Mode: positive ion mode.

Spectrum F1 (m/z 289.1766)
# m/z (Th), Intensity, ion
97.1002, 3, C7H13+ (loss of C6H12N2O5)
101.0718, 4, C4H9N2O+ (loss of C9H16O4)
125.0959, 13, C8H13O+ (loss of C5H12N2O4)
129.0667, 18, C5H9N2O2+ (loss of C8H16O3)
130.0507, 49, C5H8NO3+ (loss of C8H17NO2)
131.0537, 5, 
142.1234, 4, C8H16NO+ (loss of C5H9NO4)
147.0765, 37, C5H11N2O3+ (loss of C8H14O2)
160.1355, 9, 
173.0534, 3, 
226.1467, 3, 
244.1547, 3, C12H22NO4+ (loss of CH3NO)
253.1553, 6, C13H21N2O3+ (loss of 2 H2O)
254.1388, 20, C13H20NO4+ (loss of H2O + NH3)
271.1655, 59, C13H23N2O4+ (loss of H2O)
272.1667, 6, 
273.1503, 3, 
289.1765, 100, precursor
Interpretation: Ion C13H25N2O5+, likely [M+H]+ of C13H24N2O5; structure open. Likely class: Carboxylic acids and derivatives. (p = 0.98). tR 2.7 min.
Candidates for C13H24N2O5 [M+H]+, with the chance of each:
- 5-amino-2-(3-hydroxyoctanoylamino)-5-oxopentanoic acid, CCCCCC(O)CC(=O)NC(CCC(N)=O)C(=O)O (in silico): 0.17
- CCCCC(C)(O)CC(=O)NC(CCC(N)=O)C(=O)O: 0.06
- other: 0.77

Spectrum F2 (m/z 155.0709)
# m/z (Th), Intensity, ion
81.0710, 17, C6H9+ (loss of C2H2O3)
84.9696, 6, 
85.0651, 100, C5H9O+ (loss of C3H2O2)
85.1018, 3, 
86.0691, 17, 
95.0412, 6, 
109.0666, 37, C7H9O+ (loss of CH2O2)
109.0987, 5, 
110.0694, 14, 
113.0612, 10, C6H9O2+ (loss of C2H2O)
116.0216, 7, 
126.8781, 7, 
127.0765, 60, C7H11O2+ (loss of CO)
128.0749, 14, 
137.0578, 6, 
145.0860, 6, 
155.0710, 63, precursor
Interpretation: The ion is C8H11O3+. (p = 1.00). tR 2.6 min.

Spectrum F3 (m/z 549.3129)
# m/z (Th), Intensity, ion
101.0736, 2, 
111.0811, 19, C7H11O+
128.1077, 2, 
129.0666, 9, C5H9N2O2+
130.0502, 6, C5H8NO3+
147.0773, 10, C5H11N2O3+
173.0554, 3, 
239.1387, 7, C12H19N2O3+
240.1222, 7, C12H18NO4+
257.1505, 93, C12H21N2O4+
258.1197, 2, 
258.1519, 12, 
275.1606, 100, C12H23N2O5+
276.1637, 16, 
277.1629, 3, 
Interpretation: The ion is C24H45N4O10+. Likely class: Carboxylic acids and derivatives. (p = 0.96). tR 1.9 min.

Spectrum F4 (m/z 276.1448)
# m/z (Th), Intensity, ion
102.0539, 10, C4H8NO2+ (loss of C8H14O4)
104.0702, 6, C4H10NO2+ (loss of C8H12O4)
111.0810, 26, C7H11O+ (loss of C5H11NO5)
126.0898, 6, C7H12NO+ (loss of C5H10O5)
129.0686, 8, C10H9+ (loss of C2H13NO6)
130.0510, 30, C5H8NO3+ (loss of C7H14O3)
148.0613, 27, C5H10NO4+ (loss of C7H12O2)
167.1096, 6, 
177.0313, 6, 
180.0262, 6, 
199.0953, 6, C10H15O4+ (loss of C2H7NO2)
212.0540, 7, 
216.1268, 7, 
257.1565, 11, 
258.1339, 100, C12H20NO5+ (loss of H2O)
259.0860, 5, 
259.1369, 7, 
276.1420, 24, precursor
Interpretation: Ion C12H22NO6+, likely [M+H]+ of C12H21NO6; structure open. Likely class: Carboxylic acids and derivatives. (p = 0.92). tR 2.3 min.
Candidates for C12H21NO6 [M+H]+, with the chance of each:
- CCCC(O)CCC(=O)NC(CCC(=O)O)C(=O)O (in silico): 0.08
- 2-(3-hydroxyheptanoylamino)pentanedioic acid, CCCCC(O)CC(=O)NC(CCC(=O)O)C(=O)O (in silico): 0.08
- other: 0.84

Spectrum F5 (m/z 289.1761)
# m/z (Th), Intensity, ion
84.0459, 8, C4H6NO+
97.1025, 15, C7H13+ (loss of C6H12N2O5)
101.0713, 17, C4H9N2O+ (loss of C9H16O4)
125.0977, 39, C8H13O+ (loss of C5H12N2O4)
126.0997, 13, 
129.0662, 27, C5H9N2O2+ (loss of C8H16O3)
129.0819, 7, 
130.0508, 50, C5H8NO3+ (loss of C8H17NO2)
135.0775, 6, C4H11N2O3+ (loss of C9H14O2)
142.1233, 12, C8H16NO+ (loss of C5H9NO4)
147.0765, 39, C5H11N2O3+ (loss of C8H14O2)
253.1549, 6, C13H21N2O3+ (loss of 2 H2O)
254.1409, 9, C13H20NO4+ (loss of H2O + NH3)
259.0714, 6, 
271.1651, 100, C13H23N2O4+ (loss of H2O)
272.1696, 14, 
273.1666, 14, 
289.1776, 24, precursor
Interpretation: Ion C13H25N2O5+, likely [M+H]+ of C13H24N2O5; structure open. Likely class: Carboxylic acids and derivatives. (p = 0.95). tR 2.5 min.
Candidates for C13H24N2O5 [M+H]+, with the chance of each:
- 5-amino-2-(3-hydroxyoctanoylamino)-5-oxopentanoic acid, CCCCCC(O)CC(=O)NC(CCC(N)=O)C(=O)O (in silico): 0.17
- CCCCC(C)(O)CC(=O)NC(CCC(N)=O)C(=O)O: 0.06
- other: 0.77

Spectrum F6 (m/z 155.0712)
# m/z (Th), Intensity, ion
76.9620, 2, 
81.0694, 7, C6H9+ (loss of C2H2O3)
85.0652, 100, C5H9O+ (loss of C3H2O2)
86.0692, 9, 
87.0732, 2, 
95.0500, 6, C6H7O+ (loss of C2H4O2)
99.0893, 3, 
103.0769, 2, 
109.0653, 22, C7H9O+ (loss of CH2O2)
109.1110, 2, 
110.0693, 8, 
112.0259, 2, 
113.9947, 2, 
127.0764, 78, C7H11O2+ (loss of CO)
128.0812, 7, 
137.0620, 2, 
145.0844, 4, 
155.0712, 54, precursor
Interpretation: The ion is C8H11O3+. (p = 1.00). tR 2.6 min.

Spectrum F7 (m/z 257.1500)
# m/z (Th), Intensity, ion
84.0440, 11, C4H6NO+ (loss of C8H15NO3)
101.0725, 13, C4H9N2O+ (loss of C8H12O3)
111.0814, 31, C7H11O+ (loss of C5H10N2O3)
128.1072, 12, C7H14NO+ (loss of C5H7NO3)
129.0659, 29, C5H9N2O2+ (loss of C7H12O2)
130.0512, 79, C5H8NO3+ (loss of C7H13NO)
142.0939, 7, 
147.0406, 7, C4H7N2O4+ (loss of C8H14)
147.0793, 31, C10H11O+ (loss of C2H10N2O3)
148.0711, 8, 
173.0597, 7, 
183.0994, 7, 
236.0752, 8, 
239.1619, 12, 
240.1242, 29, C12H18NO4+ (loss of NH3)
241.1286, 11, 
243.1156, 7, 
257.1505, 100, precursor
Interpretation: Ion C12H21N2O4+, likely [M+H]+ of C12H20N2O4; structure open. Likely class: Carboxylic acids and derivatives. (p = 0.92). tR 2.7 min.
Candidates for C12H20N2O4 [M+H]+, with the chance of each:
- N(2)-[(2E)-3-methylhex-2-enoyl]-glutamine, CCCC(C)=CC(=O)NC(CCC(N)=O)C(=O)O: 0.22
- 5-amino-2-(hept-2-enoylamino)-5-oxopentanoic acid, CCCCC=CC(=O)NC(CCC(N)=O)C(=O)O (in silico): 0.12
- other: 0.66

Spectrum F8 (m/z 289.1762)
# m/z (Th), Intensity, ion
97.1021, 15, C7H13+ (loss of C6H12N2O5)
101.0738, 9, 
125.0986, 12, 
129.0679, 18, 
130.0515, 34, C5H8NO3+ (loss of C8H17NO2)
131.0554, 6, 
142.1239, 7, C8H16NO+ (loss of C5H9NO4)
147.0774, 33, C5H11N2O3+ (loss of C8H14O2)
160.1326, 6, C8H18NO2+ (loss of C5H7NO3)
174.0764, 10, C7H12NO4+ (loss of C6H13NO)
226.1507, 10, 
243.1694, 6, C12H23N2O3+ (loss of CH2O2)
253.1552, 9, C13H21N2O3+ (loss of 2 H2O)
254.1392, 28, C13H20NO4+ (loss of H2O + NH3)
271.1656, 56, C13H23N2O4+ (loss of H2O)
272.1695, 12, 
273.1631, 6, 
289.1767, 100, precursor
Interpretation: Ion C13H25N2O5+, likely [M+H]+ of C13H24N2O5; structure open. Likely class: Carboxylic acids and derivatives. (p = 0.94). tR 2.7 min.
Candidates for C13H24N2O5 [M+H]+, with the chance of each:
- 5-amino-2-(3-hydroxyoctanoylamino)-5-oxopentanoic acid, CCCCCC(O)CC(=O)NC(CCC(N)=O)C(=O)O (in silico): 0.17
- CCCCC(C)(O)CC(=O)NC(CCC(N)=O)C(=O)O: 0.06
- other: 0.77

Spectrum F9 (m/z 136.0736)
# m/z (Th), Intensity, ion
91.0518, 22, 
96.0478, 15, 
119.0473, 59, C6H8NaO+ (loss of NH3)
136.0729, 100, precursor
Interpretation: Ion C6H11NNaO+, likely [M+Na]+ of C6H11NO; structure open. (p = 0.91). tR 1.3 min.
Candidates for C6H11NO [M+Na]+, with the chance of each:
- N-isopropylacrylamide, C=CC(=O)NC(C)C: 0.44
- N-but-3-en-2-ylacetamide, C=CC(C)NC(C)=O: 0.04
- other: 0.52

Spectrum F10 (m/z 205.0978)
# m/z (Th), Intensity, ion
118.0653, 4, C8H8N+ (loss of C3H5NO2)
132.0800, 2, C9H10N+ (loss of C2H3NO2)
144.0811, 3, C10H10N+ (loss of CH3NO2)
146.0608, 17, C9H8NO+ (loss of C2H5NO)
147.0617, 3, 
159.0913, 5, C10H11N2+ (loss of CH2O2)
170.0616, 3, C11H8NO+ (loss of H2O + NH3)
188.0713, 100, C11H10NO2+ (loss of NH3)
189.0737, 15, 
190.0765, 2, 
205.0973, 29, precursor
Interpretation: [M+H]+ of Tryptophan (C11H12N2O2); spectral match. NC(Cc1c[nH]c2ccccc12)C(=O)O Alternative with the same formula: O=C(O)CNCc1c[nH]c2ccccc12. Class: Organoheterocyclic compounds > Indoles and derivatives. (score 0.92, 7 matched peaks). tR 1.2 min.

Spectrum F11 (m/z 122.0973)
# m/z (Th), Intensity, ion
88.0482, 13, 
100.0332, 20, 
105.0700, 100, C8H9+ (loss of NH3)
122.0974, 48, precursor
Interpretation: The ion is C8H12N+. (p = 0.95). tR 0.8 min.

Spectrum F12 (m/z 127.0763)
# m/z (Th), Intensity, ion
81.0710, 20, C6H9+ (loss of CH2O2)
85.0641, 69, C5H9O+ (loss of C2H2O)
99.0808, 6, C6H11O+ (loss of CO)
100.9489, 2, 
106.9377, 10, 
109.0643, 34, C7H9O+ (loss of H2O)
109.0985, 7, 
110.0596, 6, 
127.0767, 100, precursor
Interpretation: Ion C7H11O2+, likely [M+H]+ of C7H10O2; structure open. (p = 0.90). tR 2.6 min.

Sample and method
Source: Homo sapiens
Acquired on: maXis
Study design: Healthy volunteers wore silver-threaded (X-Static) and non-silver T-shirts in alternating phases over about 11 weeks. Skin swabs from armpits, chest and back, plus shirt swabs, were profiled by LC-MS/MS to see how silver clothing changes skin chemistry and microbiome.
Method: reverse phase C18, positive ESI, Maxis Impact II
Time: Week 10
Material: skin swab, armpit
Clinical group: healthy
Project: Lululemon clothes study
Repository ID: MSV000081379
